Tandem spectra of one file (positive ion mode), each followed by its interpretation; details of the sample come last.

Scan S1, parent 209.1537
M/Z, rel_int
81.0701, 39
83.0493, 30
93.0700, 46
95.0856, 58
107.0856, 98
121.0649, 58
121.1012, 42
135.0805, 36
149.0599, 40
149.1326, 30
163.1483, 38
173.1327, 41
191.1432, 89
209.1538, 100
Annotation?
Ion formula C13H21O2+; adduct and structure open. Estimated probability 1.00. RT = 527 s

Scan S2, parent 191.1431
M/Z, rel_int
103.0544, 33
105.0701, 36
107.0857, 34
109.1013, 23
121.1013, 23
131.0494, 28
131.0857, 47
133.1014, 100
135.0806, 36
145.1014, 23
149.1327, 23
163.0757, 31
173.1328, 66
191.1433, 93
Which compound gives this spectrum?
Ion formula C13H19O+; adduct and structure open. Estimated probability 1.00. RT = 540 s

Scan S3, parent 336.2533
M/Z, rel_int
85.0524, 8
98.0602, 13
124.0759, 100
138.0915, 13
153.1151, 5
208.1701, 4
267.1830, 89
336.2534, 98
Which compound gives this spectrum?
Ion formula C20H34NO3+; adduct and structure open. Estimated probability 1.00. RT = 536 s

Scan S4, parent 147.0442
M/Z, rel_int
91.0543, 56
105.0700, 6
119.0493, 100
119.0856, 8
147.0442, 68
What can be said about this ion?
Ion formula C9H7O2+; adduct and structure open. May be an in-source fragment. Estimated probability 1.00. RT = 536 s

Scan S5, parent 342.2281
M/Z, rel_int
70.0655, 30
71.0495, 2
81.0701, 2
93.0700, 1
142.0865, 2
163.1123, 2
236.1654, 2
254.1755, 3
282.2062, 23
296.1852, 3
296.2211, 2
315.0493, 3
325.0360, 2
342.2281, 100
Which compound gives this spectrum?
Likely formula C18H31NO5 ([M+H]+, ion C18H32NO5+). Estimated probability 0.82. RT = 536 s

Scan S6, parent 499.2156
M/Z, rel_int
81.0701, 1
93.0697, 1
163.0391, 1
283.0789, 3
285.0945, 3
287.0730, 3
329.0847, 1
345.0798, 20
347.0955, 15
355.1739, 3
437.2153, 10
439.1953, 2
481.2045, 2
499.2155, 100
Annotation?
Likely formula C22H36O11 ([M+Na]+, ion C22H36NaO11+). Estimated probability 0.96. RT = 529 s.
Structure candidates for C22H36O11 [M+Na]+, most likely first: C=CC(C)(CCC=C(C)CO)OC1OC(COC(=O)CC(C)(O)CC(=O)O)C(O)C(O)C1O (in silico) 0.14; something else 0.86

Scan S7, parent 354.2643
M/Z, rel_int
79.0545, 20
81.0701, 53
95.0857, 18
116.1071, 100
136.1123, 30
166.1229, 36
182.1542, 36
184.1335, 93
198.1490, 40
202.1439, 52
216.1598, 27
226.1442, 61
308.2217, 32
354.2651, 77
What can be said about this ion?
Ion formula C20H36NO4+; adduct and structure open. Estimated probability 0.99. RT = 528 s

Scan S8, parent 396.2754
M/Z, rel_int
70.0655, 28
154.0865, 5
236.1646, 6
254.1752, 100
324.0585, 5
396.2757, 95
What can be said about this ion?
Best ion formula, uncertain: C22H38NO5+. Estimated probability 0.51. RT = 529 s

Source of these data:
Study organism: Solanum lycopersicum
Instrument: Q Exactive
Run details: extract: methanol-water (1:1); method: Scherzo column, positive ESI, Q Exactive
Title: Tomato Endophyte Positive Mode
